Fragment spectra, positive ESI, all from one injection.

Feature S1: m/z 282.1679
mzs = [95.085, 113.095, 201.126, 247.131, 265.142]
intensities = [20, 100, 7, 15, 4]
label = ["C7H11+", "C7H13O+", "C14H17O+", "C15H19O3+", "C15H21O4+"]
ID: Composition C15H24NO4+; not identified further. Estimated probability 1.00. Eluted at 7.5 min.

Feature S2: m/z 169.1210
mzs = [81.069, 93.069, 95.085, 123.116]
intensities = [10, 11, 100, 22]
label = ["C6H9+", "C7H9+", "C7H11+", "C9H15+"]
ID: Composition C10H17O2+; not identified further. Estimated probability 1.00. Eluted at 7.4 min.

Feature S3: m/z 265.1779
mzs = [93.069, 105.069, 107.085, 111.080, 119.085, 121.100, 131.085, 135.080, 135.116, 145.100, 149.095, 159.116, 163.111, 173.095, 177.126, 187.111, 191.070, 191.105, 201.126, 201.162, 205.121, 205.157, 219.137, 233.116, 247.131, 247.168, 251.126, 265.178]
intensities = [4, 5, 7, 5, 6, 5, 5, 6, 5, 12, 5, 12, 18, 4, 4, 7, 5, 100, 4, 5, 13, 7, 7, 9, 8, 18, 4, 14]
label = ["C7H9+", "C8H9+", "C8H11+", "C7H11O+", "C9H11+", "C9H13+", "C10H11+", "C9H11O+", "C10H15+", "C11H13+", "C10H13O+", "C12H15+", "C11H15O+", "", "C12H17O+", "C13H15O+", "", "C12H15O2+", "C14H17O+", "C15H21+", "C13H17O2+", "C14H21O+", "C14H19O2+", "", "", "C16H23O2+", "", "precursor"]
ID: Composition C16H25O3+; not identified further. Estimated probability 1.00. Eluted at 7.4 min.

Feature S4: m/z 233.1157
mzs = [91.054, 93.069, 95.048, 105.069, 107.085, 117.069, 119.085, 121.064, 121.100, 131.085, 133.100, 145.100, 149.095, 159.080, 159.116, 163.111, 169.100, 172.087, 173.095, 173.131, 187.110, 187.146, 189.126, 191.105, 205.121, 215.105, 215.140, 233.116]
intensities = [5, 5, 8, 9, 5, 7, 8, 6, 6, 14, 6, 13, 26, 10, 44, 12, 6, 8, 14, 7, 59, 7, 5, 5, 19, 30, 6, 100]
label = ["C7H7+", "C7H9+", "", "C8H9+", "C8H11+", "C9H9+", "C9H11+", "C8H9O+", "C9H13+", "C10H11+", "C10H13+", "C11H13+", "C10H13O+", "C11H11O+", "C12H15+", "C11H15O+", "C13H13+", "C12H12O+•", "C12H13O+", "", "C13H15O+", "", "C13H17O+", "C12H15O2+", "C13H17O2+", "C14H15O2+", "", "precursor"]
ID: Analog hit: Psilostachyin B | C=C1C(=O)OC2C1CCC(C)=C1CCC(=O)OC12C | [M+H-H2O]+ | delta -12.0000 | -C. That gives C14H17O3+. The scaffold is a hypothesis. Eluted at 7.6 min.

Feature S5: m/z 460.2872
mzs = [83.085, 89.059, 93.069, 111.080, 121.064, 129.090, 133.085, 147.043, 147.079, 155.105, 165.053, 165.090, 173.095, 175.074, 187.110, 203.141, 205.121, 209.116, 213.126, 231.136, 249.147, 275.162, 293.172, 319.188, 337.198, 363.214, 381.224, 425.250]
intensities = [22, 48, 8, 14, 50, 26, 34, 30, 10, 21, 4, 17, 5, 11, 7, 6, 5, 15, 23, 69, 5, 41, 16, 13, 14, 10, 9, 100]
label = ["C6H11+", "C4H9O2+", "C7H9+", "C7H11O+", "C8H9O+", "C7H13O2+", "C6H13O3+", "C9H7O2+", "C10H11O+", "C9H15O2+", "C9H9O3+", "C10H13O2+", "C12H13O+", "C11H11O2+", "C13H15O+", "C14H19O+", "C13H17O2+", "C12H17O3+", "C15H17O+", "C15H19O2+", "C15H21O3+", "", "", "", "", "C21H31O5+", "C21H33O6+", "C23H37O7+"]
ID: Ion C23H42NO8+, likely [M+NH4]+ of C23H38O8; structure open. Estimated probability 0.97. Eluted at 7.4 min.

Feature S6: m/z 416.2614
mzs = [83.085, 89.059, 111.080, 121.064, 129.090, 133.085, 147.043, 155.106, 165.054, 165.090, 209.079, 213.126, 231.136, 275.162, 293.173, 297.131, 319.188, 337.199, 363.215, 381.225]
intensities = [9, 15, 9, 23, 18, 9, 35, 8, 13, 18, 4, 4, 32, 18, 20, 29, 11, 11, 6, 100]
label = ["C6H11+", "C4H9O2+", "C7H11O+", "C8H9O+", "C7H13O2+", "C6H13O3+", "C9H7O2+", "C9H15O2+", "C9H9O3+", "C10H13O2+", "C11H13O4+", "C15H17O+", "", "", "", "", "C19H27O4+", "C19H29O5+", "C21H31O5+", "C21H33O6+"]
ID: Ion C21H38NO7+, likely [M+NH4]+ of C21H34O7; structure open. Class: Organooxygen compounds. Estimated probability 0.97. Eluted at 7.4 min.

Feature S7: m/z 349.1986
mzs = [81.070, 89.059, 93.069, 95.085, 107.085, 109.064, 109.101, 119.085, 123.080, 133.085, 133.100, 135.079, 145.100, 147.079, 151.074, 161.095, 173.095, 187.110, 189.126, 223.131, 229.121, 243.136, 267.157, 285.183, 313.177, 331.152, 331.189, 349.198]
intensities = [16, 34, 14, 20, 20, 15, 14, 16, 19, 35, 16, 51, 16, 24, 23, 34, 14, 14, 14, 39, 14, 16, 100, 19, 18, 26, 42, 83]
label = ["C6H9+", "", "C7H9+", "C7H11+", "C8H11+", "C7H9O+", "C8H13+", "C9H11+", "C8H11O+", "", "C10H13+", "C9H11O+", "C11H13+", "C10H11O+", "C9H11O2+", "C11H13O+", "C12H13O+", "C13H15O+", "C13H17O+", "C13H19O3+", "C15H17O2+", "C16H19O2+", "C15H23O4+", "C19H25O2+", "C20H25O3+", "", "C20H27O4+", "precursor"]
ID: Composition C20H29O5+; not identified further. Estimated probability 1.00. Eluted at 7.6 min.

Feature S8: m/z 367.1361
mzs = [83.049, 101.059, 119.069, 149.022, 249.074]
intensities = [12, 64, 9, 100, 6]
label = ["C5H7O+", "C5H9O2+", "C5H11O3+", "C8H5O3+", "C13H13O5+"]
ID: Composition C18H23O8+; not identified further. Estimated probability 1.00. Eluted at 7.5 min.

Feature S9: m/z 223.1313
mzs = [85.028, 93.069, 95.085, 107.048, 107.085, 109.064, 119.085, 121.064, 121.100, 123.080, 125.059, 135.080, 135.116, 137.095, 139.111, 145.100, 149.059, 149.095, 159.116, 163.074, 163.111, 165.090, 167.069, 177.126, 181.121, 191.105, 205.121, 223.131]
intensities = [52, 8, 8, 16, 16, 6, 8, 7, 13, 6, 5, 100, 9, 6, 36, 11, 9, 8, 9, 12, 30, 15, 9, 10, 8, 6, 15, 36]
label = ["C4H5O2+", "C7H9+", "C7H11+", "C7H7O+", "C8H11+", "C7H9O+", "C9H11+", "C8H9O+", "C9H13+", "C8H11O+", "C7H9O2+", "C9H11O+", "C10H15+", "C9H13O+", "C9H15O+", "C11H13+", "C9H9O2+", "C10H13O+", "C12H15+", "C10H11O2+", "C11H15O+", "C10H13O2+", "C9H11O3+", "C12H17O+", "C11H17O2+", "C12H15O2+", "C13H17O2+", "precursor"]
ID: Composition C13H19O3+; not identified further. Possibly formed in the source. Estimated probability 1.00. Eluted at 7.5 min.

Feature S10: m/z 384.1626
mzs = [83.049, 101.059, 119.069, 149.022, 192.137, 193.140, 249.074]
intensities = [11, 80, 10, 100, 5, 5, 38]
label = ["C5H7O+", "C5H9O2+", "C5H11O3+", "C8H5O3+", "C12H18NO+", "", "C13H13O5+"]
ID: Ion C18H26NO8+, likely [M+NH4]+ of C18H22O8; structure open. Estimated probability 0.98. Eluted at 7.5 min.
Ranked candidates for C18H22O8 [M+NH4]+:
  5-[2-(4-carboxybutoxycarbonyl)benzoyl]oxypentanoic acid, O=C(O)CCCCOC(=O)c1ccccc1C(=O)OCCCCC(=O)O (0.40)
  bis(5-hydroxypentanoyl) benzene-1,2-dicarboxylate, O=C(CCCCO)OC(=O)c1ccccc1C(=O)OC(=O)CCCCO (0.05)
  2-[2-(1-carboxybutoxycarbonyl)benzoyl]oxypentanoic acid, CCCC(OC(=O)c1ccccc1C(=O)OC(CCC)C(=O)O)C(=O)O (0.04)
  other (0.51)

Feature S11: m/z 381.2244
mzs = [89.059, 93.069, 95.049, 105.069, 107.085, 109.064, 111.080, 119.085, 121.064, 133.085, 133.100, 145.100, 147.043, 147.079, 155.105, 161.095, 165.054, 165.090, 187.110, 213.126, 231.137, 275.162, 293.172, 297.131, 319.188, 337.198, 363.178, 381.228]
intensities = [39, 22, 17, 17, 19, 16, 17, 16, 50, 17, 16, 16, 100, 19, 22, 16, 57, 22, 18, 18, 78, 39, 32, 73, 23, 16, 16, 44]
label = ["", "C7H9+", "C6H7O+", "C8H9+", "C8H11+", "C7H9O+", "C7H11O+", "C9H11+", "C8H9O+", "", "C10H13+", "C11H13+", "C9H7O2+", "C10H11O+", "C9H15O2+", "C11H13O+", "C9H9O3+", "C10H13O2+", "C13H15O+", "", "C15H19O2+", "C17H23O3+", "C17H25O4+", "C15H21O6+", "C19H27O4+", "C19H29O5+", "", "precursor"]
ID: Composition C21H33O6+; not identified further. Estimated probability 0.97. Eluted at 7.5 min.

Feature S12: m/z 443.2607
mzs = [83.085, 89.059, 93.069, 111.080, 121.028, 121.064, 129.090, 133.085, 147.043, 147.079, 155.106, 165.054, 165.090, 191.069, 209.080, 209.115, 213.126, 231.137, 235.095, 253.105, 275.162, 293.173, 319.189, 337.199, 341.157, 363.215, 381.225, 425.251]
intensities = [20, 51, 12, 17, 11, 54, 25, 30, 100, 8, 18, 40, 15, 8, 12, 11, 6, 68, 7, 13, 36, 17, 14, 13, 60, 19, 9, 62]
label = ["C6H11+", "C4H9O2+", "C7H9+", "C7H11O+", "C7H5O2+", "C8H9O+", "C7H13O2+", "C6H13O3+", "C9H7O2+", "C10H11O+", "C9H15O2+", "C9H9O3+", "C10H13O2+", "C11H11O3+", "C11H13O4+", "C12H17O3+", "C15H17O+", "C15H19O2+", "C13H15O4+", "C13H17O5+", "", "C17H25O4+", "", "C19H29O5+", "C17H25O7+", "C21H31O5+", "C21H33O6+", "C23H37O7+"]
ID: Composition C23H39O8+; not identified further. Class: Organooxygen compounds. Estimated probability 0.99. Eluted at 7.5 min.

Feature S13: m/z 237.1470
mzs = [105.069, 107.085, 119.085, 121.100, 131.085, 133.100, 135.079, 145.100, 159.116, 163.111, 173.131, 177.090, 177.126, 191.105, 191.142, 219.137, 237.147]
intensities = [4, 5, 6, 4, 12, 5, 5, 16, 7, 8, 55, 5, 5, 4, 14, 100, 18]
label = ["C8H9+", "C8H11+", "C9H11+", "C9H13+", "C10H11+", "C10H13+", "C9H11O+", "C11H13+", "C12H15+", "C11H15O+", "C13H17+", "C11H13O2+", "C12H17O+", "C12H15O2+", "C13H19O+", "C14H19O2+", "precursor"]
ID: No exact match. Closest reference: parthenolide, C=C1C(=O)OC2C1CCC(C)=CCCC1(C)OC21 ([M+H]+ 249.1485), shifted by -12.0000 (-C). So [M+H]+ of C14H20O3. Treat the relationship as a lead only. Eluted at 7.6 min.

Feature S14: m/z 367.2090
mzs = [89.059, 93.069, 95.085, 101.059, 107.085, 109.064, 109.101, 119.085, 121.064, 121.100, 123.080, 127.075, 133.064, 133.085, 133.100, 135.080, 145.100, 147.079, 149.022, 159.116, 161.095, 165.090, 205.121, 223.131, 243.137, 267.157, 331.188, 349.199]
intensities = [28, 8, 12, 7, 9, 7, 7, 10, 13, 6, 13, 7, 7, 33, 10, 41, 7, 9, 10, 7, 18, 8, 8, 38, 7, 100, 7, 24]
label = ["C4H9O2+", "C7H9+", "C7H11+", "C5H9O2+", "C8H11+", "C7H9O+", "C8H13+", "C9H11+", "C8H9O+", "C9H13+", "C8H11O+", "C7H11O2+", "C9H9O+", "C6H13O3+", "C10H13+", "C9H11O+", "C11H13+", "C10H11O+", "C8H5O3+", "C12H15+", "C11H13O+", "C10H13O2+", "C13H17O2+", "C13H19O3+", "", "C15H23O4+", "C20H27O4+", "C20H29O5+"]
ID: Composition C20H31O6+; not identified further. Estimated probability 1.00. Eluted at 7.6 min.

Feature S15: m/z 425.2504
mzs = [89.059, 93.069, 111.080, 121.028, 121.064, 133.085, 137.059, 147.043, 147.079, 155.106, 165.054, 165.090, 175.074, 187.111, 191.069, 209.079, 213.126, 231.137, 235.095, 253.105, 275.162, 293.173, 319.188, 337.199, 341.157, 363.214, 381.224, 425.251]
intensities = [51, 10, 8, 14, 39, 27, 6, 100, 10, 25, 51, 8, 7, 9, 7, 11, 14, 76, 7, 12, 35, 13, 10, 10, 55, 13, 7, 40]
label = ["C4H9O2+", "C7H9+", "C7H11O+", "C7H5O2+", "C8H9O+", "C6H13O3+", "C8H9O2+", "C9H7O2+", "C10H11O+", "C9H15O2+", "C9H9O3+", "C10H13O2+", "C11H11O2+", "C13H15O+", "C11H11O3+", "C11H13O4+", "C15H17O+", "C15H19O2+", "C13H15O4+", "C13H17O5+", "C17H23O3+", "C17H25O4+", "C19H27O4+", "C19H29O5+", "C17H25O7+", "C21H31O5+", "C21H33O6+", "precursor"]
ID: Composition C23H37O7+; not identified further. Estimated probability 0.97. Possibly an in-source product of S12. Eluted at 7.5 min.

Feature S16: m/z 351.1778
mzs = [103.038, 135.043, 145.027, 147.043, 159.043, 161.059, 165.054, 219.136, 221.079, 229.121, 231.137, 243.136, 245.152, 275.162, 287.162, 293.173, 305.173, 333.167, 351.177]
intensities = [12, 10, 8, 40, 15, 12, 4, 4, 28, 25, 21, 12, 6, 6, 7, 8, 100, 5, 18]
label = ["C4H7O3+", "C8H7O2+", "C9H5O2+", "C9H7O2+", "C10H7O2+", "C10H9O2+", "C9H9O3+", "C14H19O2+", "C12H13O4+", "C15H17O2+", "C15H19O2+", "C16H19O2+", "C16H21O2+", "C17H23O3+", "C18H23O3+", "C17H25O4+", "C18H25O4+", "C19H25O5+", "precursor"]
ID: Composition C19H27O6+; not identified further. Estimated probability 0.97. Eluted at 7.5 min.

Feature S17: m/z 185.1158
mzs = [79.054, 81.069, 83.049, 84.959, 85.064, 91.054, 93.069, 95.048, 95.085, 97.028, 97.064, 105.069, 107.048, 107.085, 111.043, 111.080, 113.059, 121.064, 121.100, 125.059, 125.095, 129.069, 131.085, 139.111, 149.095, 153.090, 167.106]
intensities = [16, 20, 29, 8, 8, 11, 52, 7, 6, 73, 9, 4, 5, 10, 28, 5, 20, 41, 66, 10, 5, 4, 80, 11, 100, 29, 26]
label = ["C6H7+", "C6H9+", "C5H7O+", "", "C5H9O+", "C7H7+", "C7H9+", "C6H7O+", "C7H11+", "C5H5O2+", "C6H9O+", "C8H9+", "C7H7O+", "C8H11+", "C6H7O2+", "C7H11O+", "C6H9O2+", "C8H9O+", "C9H13+", "C7H9O2+", "C8H13O+", "", "C10H11+", "C9H15O+", "C10H13O+", "C9H13O2+", "C10H15O2+"]
ID: Ion C10H17O3+, likely [M+H]+ of C10H16O3; structure open. Estimated probability 0.93. Eluted at 7.4 min.

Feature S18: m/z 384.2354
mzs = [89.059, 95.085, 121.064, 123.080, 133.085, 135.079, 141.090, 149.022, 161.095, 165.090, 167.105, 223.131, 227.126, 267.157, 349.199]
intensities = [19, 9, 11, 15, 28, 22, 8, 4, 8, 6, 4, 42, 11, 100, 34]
label = ["C4H9O2+", "C7H11+", "C8H9O+", "C8H11O+", "C6H13O3+", "C9H11O+", "C8H13O2+", "C8H5O3+", "C11H13O+", "C10H13O2+", "C10H15O2+", "C13H19O3+", "C12H19O4+", "C15H23O4+", "C20H29O5+"]
ID: Ion C20H34NO6+, likely [M+NH4]+ of C20H30O6; structure open. Estimated probability 0.97. Eluted at 7.6 min.

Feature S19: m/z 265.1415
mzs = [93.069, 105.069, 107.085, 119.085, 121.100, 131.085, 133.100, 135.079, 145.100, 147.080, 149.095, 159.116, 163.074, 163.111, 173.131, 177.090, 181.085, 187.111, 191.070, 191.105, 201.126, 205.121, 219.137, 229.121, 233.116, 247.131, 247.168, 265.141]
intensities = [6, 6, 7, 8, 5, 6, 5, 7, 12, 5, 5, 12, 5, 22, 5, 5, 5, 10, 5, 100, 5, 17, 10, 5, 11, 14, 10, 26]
label = ["C7H9+", "C8H9+", "C8H11+", "C9H11+", "C9H13+", "C10H11+", "C10H13+", "C9H11O+", "C11H13+", "C10H11O+", "C10H13O+", "C12H15+", "C10H11O2+", "C11H15O+", "C13H17+", "C11H13O2+", "C10H13O3+", "C13H15O+", "C11H11O3+", "C12H15O2+", "C14H17O+", "C13H17O2+", "C14H19O2+", "C15H17O2+", "C14H17O3+", "C15H19O3+", "", "precursor"]
ID: Composition C15H21O4+; not identified further. Estimated probability 1.00. Eluted at 7.4 min.

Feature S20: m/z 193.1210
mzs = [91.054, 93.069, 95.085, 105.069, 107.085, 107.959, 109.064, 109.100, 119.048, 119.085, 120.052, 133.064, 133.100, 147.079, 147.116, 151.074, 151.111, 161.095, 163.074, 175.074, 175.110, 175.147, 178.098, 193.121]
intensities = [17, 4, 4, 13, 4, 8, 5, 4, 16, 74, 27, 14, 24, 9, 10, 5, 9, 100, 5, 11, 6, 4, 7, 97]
label = ["C7H7+", "C7H9+", "C7H11+", "C8H9+", "C8H11+", "", "C7H9O+", "C8H13+", "C8H7O+", "C9H11+", "", "C9H9O+", "C10H13+", "C10H11O+", "C11H15+", "C9H11O2+", "C10H15O+", "C11H13O+", "C10H11O2+", "", "C12H15O+", "", "", "precursor"]
ID: Composition C12H17O2+; not identified further. Estimated probability 1.00. Eluted at 7.6 min.

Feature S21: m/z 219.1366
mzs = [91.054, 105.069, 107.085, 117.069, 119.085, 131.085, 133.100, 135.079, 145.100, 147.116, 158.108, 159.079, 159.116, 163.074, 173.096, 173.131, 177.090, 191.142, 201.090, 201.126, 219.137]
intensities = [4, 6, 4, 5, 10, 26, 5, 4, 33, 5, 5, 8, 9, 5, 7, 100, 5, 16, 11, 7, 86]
label = ["C7H7+", "C8H9+", "C8H11+", "C9H9+", "C9H11+", "C10H11+", "C10H13+", "C9H11O+", "C11H13+", "C11H15+", "", "C11H11O+", "C12H15+", "C10H11O2+", "", "C13H17+", "C11H13O2+", "C13H19O+", "", "C14H17O+", "precursor"]
ID: Composition C14H19O2+; not identified further. Estimated probability 1.00. Eluted at 7.5 min.

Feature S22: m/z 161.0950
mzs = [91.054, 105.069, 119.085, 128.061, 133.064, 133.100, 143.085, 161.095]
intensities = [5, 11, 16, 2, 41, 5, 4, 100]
label = ["C7H7+", "C8H9+", "C9H11+", "", "C9H9O+", "C10H13+", "C11H11+", "precursor"]
ID: Composition C11H13O+; not identified further. Estimated probability 1.00. Eluted at 7.6 min.

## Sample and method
Source given for the study: environmental samples
Acquired on: Q Exactive
Preparation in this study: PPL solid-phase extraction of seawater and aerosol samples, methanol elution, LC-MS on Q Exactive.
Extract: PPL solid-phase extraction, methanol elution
Material: seawater dissolved organic matter
Time: bloom 3
Study: IIN - MART2018 Sea Spray Aerosol
